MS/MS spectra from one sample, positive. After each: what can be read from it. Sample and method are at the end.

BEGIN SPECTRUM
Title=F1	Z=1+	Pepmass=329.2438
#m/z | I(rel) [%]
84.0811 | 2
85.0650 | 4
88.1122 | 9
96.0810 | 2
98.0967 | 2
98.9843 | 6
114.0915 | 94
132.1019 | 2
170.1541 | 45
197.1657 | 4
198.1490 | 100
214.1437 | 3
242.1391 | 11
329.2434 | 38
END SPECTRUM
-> Ion C17H33N2O4+, likely [M+H]+ of C17H32N2O4; structure open. Class: Fatty Acyls. tR 6.2 min.
Chance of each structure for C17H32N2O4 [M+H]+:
CCCCCNC(=O)CCCCC(=O)NCCCCCC(=O)O (in silico) 0.21
not listed 0.79
Annotated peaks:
88.1122 = C5H14N+
114.0915 = C6H12NO+
170.1541 = C10H20NO+
197.1657 = C11H21N2O+
198.1490 = C11H20NO2+
242.1391 = C12H20NO4+
329.2434 = precursor

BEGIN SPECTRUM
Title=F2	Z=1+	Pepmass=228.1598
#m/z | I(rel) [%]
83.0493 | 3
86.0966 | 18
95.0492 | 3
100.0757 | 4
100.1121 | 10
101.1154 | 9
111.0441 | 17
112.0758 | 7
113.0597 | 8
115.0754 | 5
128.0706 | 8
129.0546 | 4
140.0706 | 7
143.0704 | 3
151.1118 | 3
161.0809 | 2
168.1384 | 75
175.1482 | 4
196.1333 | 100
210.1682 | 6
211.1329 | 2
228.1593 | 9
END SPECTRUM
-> The ion is C12H22NO3+. Class: Fatty Acyls. tR 6.5 min.
Annotated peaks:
86.0966 = C5H12N+
100.0757 = C5H10NO+
100.1121 = C6H14N+
111.0441 = C6H7O2+
112.0758 = C6H10NO+
113.0597 = C6H9O2+
115.0754 = C6H11O2+
128.0706 = C6H10NO2+
129.0546 = C6H9O3+
140.0706 = C7H10NO2+
168.1384 = C10H18NO+
196.1333 = C11H18NO2+
228.1593 = precursor

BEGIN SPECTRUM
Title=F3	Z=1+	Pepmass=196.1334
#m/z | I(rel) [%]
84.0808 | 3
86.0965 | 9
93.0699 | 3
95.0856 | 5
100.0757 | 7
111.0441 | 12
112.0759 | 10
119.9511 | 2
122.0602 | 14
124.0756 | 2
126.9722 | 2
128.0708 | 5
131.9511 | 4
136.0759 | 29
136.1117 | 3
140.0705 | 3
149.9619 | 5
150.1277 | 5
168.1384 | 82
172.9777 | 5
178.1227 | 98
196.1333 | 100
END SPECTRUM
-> The ion is C11H18NO2+. Co-elutes with F2, which gives this ion as a fragment: possibly formed in the source. tR 6.5 min.
Annotated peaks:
86.0965 = C5H12N+
95.0856 = C7H11+
100.0757 = C5H10NO+
111.0441 = C6H7O2+
112.0759 = C6H10NO+
122.0602 = C7H8NO+
128.0708 = C6H10NO2+
136.0759 = C8H10NO+
150.1277 = C10H16N+
168.1384 = C10H18NO+
178.1227 = C11H16NO+
196.1333 = precursor

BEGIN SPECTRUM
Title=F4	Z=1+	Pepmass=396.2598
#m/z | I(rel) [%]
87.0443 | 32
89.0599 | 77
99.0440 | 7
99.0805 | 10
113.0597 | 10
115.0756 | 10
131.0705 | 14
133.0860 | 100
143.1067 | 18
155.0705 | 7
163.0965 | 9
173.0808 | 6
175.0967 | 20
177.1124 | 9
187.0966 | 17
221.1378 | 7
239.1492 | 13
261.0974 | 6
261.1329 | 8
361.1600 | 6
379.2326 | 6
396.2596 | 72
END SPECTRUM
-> Ion C18H38NO8+, likely [M+NH4]+ of C18H34O8; structure open. tR 6.5 min.
Chance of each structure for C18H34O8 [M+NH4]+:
C=CCOCC1COCCOCCOCCOCCOCCOCCO1 0.08
2,5,8,11,14,17,20,23-octaoxabicyclo[22.2.0]hexacosane, C1COCCOCCOCCOC2CCC2OCCOCCOCCO1 0.06
1,4,7,10,13,16,19,22-octaoxacyclohexacos-24-ene, C1=CCOCCOCCOCCOCCOCCOCCOCCOC1 0.05
not listed 0.81
Annotated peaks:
87.0443 = C4H7O2+
89.0599 = C4H9O2+
99.0440 = C5H7O2+
99.0805 = C6H11O+
113.0597 = C6H9O2+
115.0756 = C6H11O2+
131.0705 = C6H11O3+
133.0860 = C6H13O3+
143.1067 = C8H15O2+
155.0705 = C8H11O3+
163.0965 = C7H15O4+
173.0808 = C8H13O4+
175.0967 = C8H15O4+
177.1124 = C8H17O4+
187.0966 = C9H15O4+
221.1378 = C10H21O5+
239.1492 = C10H23O6+
379.2326 = C18H35O8+
396.2596 = precursor

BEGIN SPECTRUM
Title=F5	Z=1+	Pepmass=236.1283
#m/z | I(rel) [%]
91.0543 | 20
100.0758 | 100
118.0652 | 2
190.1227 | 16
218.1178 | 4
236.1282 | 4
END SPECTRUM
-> Ion C13H18NO3+, likely [M+H]+ of C13H17NO3; structure open. tR 6.3 min.
Annotated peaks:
91.0543 = C7H7+
100.0758 = C5H10NO+
190.1227 = C12H16NO+
236.1282 = precursor

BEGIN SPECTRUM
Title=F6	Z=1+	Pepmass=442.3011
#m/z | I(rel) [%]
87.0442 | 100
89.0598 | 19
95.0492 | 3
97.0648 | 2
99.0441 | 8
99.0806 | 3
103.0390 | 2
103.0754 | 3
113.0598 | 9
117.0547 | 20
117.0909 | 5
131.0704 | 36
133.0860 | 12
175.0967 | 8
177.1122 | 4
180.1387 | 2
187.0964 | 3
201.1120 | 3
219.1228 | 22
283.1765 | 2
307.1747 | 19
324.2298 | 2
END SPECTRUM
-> Ion C20H44NO9+, likely [M+NH4]+ of C20H40O9; structure open. tR 6.1 min.
Annotated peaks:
87.0442 = C4H7O2+
89.0598 = C4H9O2+
99.0441 = C5H7O2+
113.0598 = C6H9O2+
117.0547 = C5H9O3+
117.0909 = C6H13O2+
131.0704 = C6H11O3+
133.0860 = C6H13O3+
175.0967 = C8H15O4+
219.1228 = C10H19O5+

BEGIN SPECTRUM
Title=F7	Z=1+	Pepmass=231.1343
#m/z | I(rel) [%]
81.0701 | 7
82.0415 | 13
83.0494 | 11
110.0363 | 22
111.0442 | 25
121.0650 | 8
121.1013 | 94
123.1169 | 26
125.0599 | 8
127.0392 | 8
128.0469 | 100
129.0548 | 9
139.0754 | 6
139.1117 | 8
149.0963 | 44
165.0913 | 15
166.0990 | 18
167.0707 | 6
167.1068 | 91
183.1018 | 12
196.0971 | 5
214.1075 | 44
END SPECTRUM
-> Ion C10H19N2O4+, likely [M+NH4]+ of C10H15NO4; structure open. tR 6.5 min.
Annotated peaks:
81.0701 = C6H9+
83.0494 = C5H7O+
110.0363 = C6H6O2+•
111.0442 = C6H7O2+
121.0650 = C8H9O+
121.1013 = C9H13+
123.1169 = C9H15+
125.0599 = C7H9O2+
127.0392 = C6H7O3+
129.0548 = C6H9O3+
139.0754 = C8H11O2+
139.1117 = C9H15O+
167.0707 = C9H11O3+
196.0971 = C10H14NO3+
214.1075 = C10H16NO4+

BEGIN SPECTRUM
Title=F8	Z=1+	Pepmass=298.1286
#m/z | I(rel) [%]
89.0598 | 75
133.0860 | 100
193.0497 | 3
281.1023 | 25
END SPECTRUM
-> Ion C14H20NO6+, likely [M+NH4]+ of C14H16O6; structure open. tR 6.3 min.
Chance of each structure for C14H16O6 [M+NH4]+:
O=C1OCCOCCOCCOC(=O)c2ccccc21 (in silico) 0.13
O=C1OCCOCCOCCOC(=O)c2cccc1c2 0.08
O=C1OCCOCCOCCOC(=O)c2ccc1cc2 0.04
not listed 0.75
Annotated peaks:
89.0598 = C4H9O2+
133.0860 = C6H13O3+
281.1023 = C14H17O6+

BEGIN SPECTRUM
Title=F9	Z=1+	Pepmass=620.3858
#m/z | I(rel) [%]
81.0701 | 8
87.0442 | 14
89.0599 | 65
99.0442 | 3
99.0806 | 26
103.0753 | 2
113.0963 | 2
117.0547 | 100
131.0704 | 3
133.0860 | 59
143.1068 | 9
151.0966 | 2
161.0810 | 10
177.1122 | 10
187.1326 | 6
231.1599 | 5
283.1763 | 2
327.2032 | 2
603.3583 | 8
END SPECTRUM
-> Ion C27H58NO14+, likely [M+NH4]+ of C27H54O14; structure open. tR 6.2 min.
Annotated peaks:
81.0701 = C6H9+
87.0442 = C4H7O2+
89.0599 = C4H9O2+
99.0806 = C6H11O+
117.0547 = C5H9O3+
133.0860 = C6H13O3+
143.1068 = C8H15O2+
161.0810 = C7H13O4+
177.1122 = C8H17O4+
187.1326 = C10H19O3+
231.1599 = C12H23O4+
603.3583 = C27H55O14+

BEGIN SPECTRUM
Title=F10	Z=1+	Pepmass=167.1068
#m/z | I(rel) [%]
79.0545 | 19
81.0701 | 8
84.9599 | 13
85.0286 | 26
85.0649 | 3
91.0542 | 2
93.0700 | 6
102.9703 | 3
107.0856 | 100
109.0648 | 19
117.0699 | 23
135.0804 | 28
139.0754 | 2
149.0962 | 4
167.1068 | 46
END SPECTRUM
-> The ion is C10H15O2+. tR 6.3 min.
Annotated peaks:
79.0545 = C6H7+
81.0701 = C6H9+
85.0286 = C4H5O2+
93.0700 = C7H9+
107.0856 = C8H11+
109.0648 = C7H9O+
117.0699 = C9H9+
135.0804 = C9H11O+
167.1068 = precursor

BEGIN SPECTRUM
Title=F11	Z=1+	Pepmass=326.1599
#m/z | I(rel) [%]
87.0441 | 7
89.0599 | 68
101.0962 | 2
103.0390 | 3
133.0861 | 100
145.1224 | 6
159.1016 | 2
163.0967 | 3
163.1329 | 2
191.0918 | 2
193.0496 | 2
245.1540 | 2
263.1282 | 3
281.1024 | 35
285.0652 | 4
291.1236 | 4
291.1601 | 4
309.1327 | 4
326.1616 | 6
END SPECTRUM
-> The ion is C16H24NO6+. tR 6.2 min.
Annotated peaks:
87.0441 = C4H7O2+
89.0599 = C4H9O2+
133.0861 = C6H13O3+
145.1224 = C8H17O2+
281.1024 = C14H17O6+
309.1327 = C16H21O6+
326.1616 = precursor

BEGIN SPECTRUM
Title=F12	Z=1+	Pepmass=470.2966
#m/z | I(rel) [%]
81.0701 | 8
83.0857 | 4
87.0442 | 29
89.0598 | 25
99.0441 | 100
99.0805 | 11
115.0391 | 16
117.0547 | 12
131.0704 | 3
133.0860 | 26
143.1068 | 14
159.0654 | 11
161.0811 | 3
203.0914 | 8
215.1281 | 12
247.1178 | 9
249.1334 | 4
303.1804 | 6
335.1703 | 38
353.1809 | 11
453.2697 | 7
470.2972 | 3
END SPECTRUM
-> Ion C21H44NO10+, likely [M+NH4]+ of C21H40O10; structure open. tR 6.4 min.
Annotated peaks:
81.0701 = C6H9+
87.0442 = C4H7O2+
89.0598 = C4H9O2+
99.0441 = C5H7O2+
99.0805 = C6H11O+
115.0391 = C5H7O3+
117.0547 = C5H9O3+
133.0860 = C6H13O3+
143.1068 = C8H15O2+
159.0654 = C7H11O4+
203.0914 = C9H15O5+
215.1281 = C11H19O4+
247.1178 = C11H19O6+
353.1809 = C15H29O9+
453.2697 = C21H41O10+
470.2972 = precursor

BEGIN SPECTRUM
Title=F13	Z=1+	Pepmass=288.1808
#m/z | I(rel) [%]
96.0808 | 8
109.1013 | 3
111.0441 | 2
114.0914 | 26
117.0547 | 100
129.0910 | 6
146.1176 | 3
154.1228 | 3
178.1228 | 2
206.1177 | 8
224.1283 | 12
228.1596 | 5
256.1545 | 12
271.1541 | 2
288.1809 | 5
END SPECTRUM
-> The ion is C14H26NO5+. tR 6.3 min.
Annotated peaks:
96.0808 = C6H10N+
114.0914 = C6H12NO+
117.0547 = C5H9O3+
129.0910 = C7H13O2+
206.1177 = C12H16NO2+
224.1283 = C12H18NO3+
228.1596 = C12H22NO3+
256.1545 = C13H22NO4+
288.1809 = precursor

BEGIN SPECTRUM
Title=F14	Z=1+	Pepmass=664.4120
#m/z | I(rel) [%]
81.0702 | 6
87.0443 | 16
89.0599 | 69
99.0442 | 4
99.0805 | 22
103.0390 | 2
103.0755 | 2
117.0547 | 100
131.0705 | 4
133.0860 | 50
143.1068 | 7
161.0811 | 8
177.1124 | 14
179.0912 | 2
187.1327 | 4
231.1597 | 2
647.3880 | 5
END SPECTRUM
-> Ion C29H62NO15+, likely [M+NH4]+ of C29H58O15; structure open. tR 6.3 min.
Annotated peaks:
81.0702 = C6H9+
87.0443 = C4H7O2+
89.0599 = C4H9O2+
99.0805 = C6H11O+
117.0547 = C5H9O3+
131.0705 = C6H11O3+
133.0860 = C6H13O3+
143.1068 = C8H15O2+
161.0811 = C7H13O4+
177.1124 = C8H17O4+
187.1327 = C10H19O3+
647.3880 = C29H59O15+

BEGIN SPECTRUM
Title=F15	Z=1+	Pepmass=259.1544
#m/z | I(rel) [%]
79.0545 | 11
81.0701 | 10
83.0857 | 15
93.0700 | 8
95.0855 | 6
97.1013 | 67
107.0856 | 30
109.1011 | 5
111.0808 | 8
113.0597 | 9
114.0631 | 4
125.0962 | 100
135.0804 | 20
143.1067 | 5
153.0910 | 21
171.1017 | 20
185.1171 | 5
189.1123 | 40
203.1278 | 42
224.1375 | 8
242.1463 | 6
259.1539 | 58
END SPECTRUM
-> The ion is C13H23O5+. tR 6.6 min.
Annotated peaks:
79.0545 = C6H7+
81.0701 = C6H9+
83.0857 = C6H11+
93.0700 = C7H9+
95.0855 = C7H11+
97.1013 = C7H13+
107.0856 = C8H11+
109.1011 = C8H13+
111.0808 = C7H11O+
113.0597 = C6H9O2+
125.0962 = C8H13O+
135.0804 = C9H11O+
143.1067 = C8H15O2+
153.0910 = C9H13O2+
171.1017 = C9H15O3+
185.1171 = C10H17O3+
189.1123 = C9H17O4+
203.1278 = C10H19O4+
259.1539 = precursor

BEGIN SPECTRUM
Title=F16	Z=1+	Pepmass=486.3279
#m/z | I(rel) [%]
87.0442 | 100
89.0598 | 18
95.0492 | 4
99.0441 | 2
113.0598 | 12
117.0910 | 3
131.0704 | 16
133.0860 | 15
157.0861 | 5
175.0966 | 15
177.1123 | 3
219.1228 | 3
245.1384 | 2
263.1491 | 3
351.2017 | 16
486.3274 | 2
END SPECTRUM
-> Ion C22H48NO10+, likely [M+NH4]+ of C22H44O10; structure open. tR 6.1 min.
Annotated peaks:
87.0442 = C4H7O2+
89.0598 = C4H9O2+
113.0598 = C6H9O2+
131.0704 = C6H11O3+
133.0860 = C6H13O3+
157.0861 = C8H13O3+
175.0966 = C8H15O4+
486.3274 = precursor

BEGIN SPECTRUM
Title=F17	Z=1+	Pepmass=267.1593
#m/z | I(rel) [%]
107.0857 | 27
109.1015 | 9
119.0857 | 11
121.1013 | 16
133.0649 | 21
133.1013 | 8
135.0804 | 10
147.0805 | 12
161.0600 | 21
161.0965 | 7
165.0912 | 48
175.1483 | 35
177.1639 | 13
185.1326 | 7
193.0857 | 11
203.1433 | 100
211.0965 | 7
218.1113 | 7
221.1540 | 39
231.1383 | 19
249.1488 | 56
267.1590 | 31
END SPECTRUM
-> The ion is C15H23O4+. Class: Prenol lipids. tR 6.1 min.
Annotated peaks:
107.0857 = C8H11+
109.1015 = C8H13+
119.0857 = C9H11+
121.1013 = C9H13+
133.0649 = C9H9O+
133.1013 = C10H13+
135.0804 = C9H11O+
147.0805 = C10H11O+
161.0965 = C11H13O+
165.0912 = C10H13O2+
175.1483 = C13H19+
177.1639 = C13H21+
185.1326 = C14H17+
193.0857 = C11H13O3+
203.1433 = C14H19O+
211.0965 = C11H15O4+
221.1540 = C14H21O2+
231.1383 = C15H19O2+
249.1488 = C15H21O3+
267.1590 = precursor

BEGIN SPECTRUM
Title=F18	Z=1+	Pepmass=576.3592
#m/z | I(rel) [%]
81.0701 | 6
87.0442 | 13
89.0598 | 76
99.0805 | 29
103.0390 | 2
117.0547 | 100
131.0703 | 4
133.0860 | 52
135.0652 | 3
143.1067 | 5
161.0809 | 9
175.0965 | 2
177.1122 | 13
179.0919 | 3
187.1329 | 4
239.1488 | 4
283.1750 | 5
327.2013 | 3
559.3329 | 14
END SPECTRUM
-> Ion C25H54NO13+, likely [M+NH4]+ of C25H50O13; structure open. tR 6.1 min.
Annotated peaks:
81.0701 = C6H9+
87.0442 = C4H7O2+
89.0598 = C4H9O2+
99.0805 = C6H11O+
117.0547 = C5H9O3+
133.0860 = C6H13O3+
143.1067 = C8H15O2+
161.0809 = C7H13O4+
177.1122 = C8H17O4+
283.1750 = C12H27O7+
559.3329 = C25H51O13+

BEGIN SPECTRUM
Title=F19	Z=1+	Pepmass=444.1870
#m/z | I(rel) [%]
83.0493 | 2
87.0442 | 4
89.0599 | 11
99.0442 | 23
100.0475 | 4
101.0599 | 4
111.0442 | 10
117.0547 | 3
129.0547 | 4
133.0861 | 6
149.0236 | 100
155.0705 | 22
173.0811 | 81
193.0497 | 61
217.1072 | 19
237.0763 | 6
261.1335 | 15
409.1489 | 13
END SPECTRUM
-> Ion C20H30NO10+, likely [M+NH4]+ of C20H26O10; structure open. Class: Carboxylic acids and derivatives. tR 6.5 min.
Chance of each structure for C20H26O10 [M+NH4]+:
O=C(O)CCCCC(=O)OCCOCCOCCOC(=O)c1ccccc1C(=O)O (in silico) 0.14
not listed 0.86
Annotated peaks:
89.0599 = C4H9O2+
99.0442 = C5H7O2+
101.0599 = C5H9O2+
111.0442 = C6H7O2+
133.0861 = C6H13O3+
149.0236 = C8H5O3+
155.0705 = C8H11O3+
173.0811 = C8H13O4+
193.0497 = C10H9O4+
217.1072 = C10H17O5+
237.0763 = C12H13O5+
261.1335 = C12H21O6+
409.1489 = C20H25O9+

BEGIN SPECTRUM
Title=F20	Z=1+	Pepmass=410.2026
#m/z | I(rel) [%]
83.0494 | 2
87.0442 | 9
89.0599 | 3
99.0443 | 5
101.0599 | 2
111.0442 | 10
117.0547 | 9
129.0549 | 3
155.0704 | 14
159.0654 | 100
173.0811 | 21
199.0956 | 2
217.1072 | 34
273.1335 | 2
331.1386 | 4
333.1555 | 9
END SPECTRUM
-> Ion C17H32NO10+, likely [M+NH4]+ of C17H28O10; structure open. tR 6.3 min.
Annotated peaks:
87.0442 = C4H7O2+
99.0443 = C5H7O2+
111.0442 = C6H7O2+
117.0547 = C5H9O3+
155.0704 = C8H11O3+
159.0654 = C7H11O4+
173.0811 = C8H13O4+
217.1072 = C10H17O5+
331.1386 = C15H23O8+
333.1555 = C15H25O8+

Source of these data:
Source given for the study: environmental samples
Acquired on: Q Exactive
Sample: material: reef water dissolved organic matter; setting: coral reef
Dataset: Moorea2021 Diel PearlJam Recharge
Tags: Coral reefs, DOM
Accession: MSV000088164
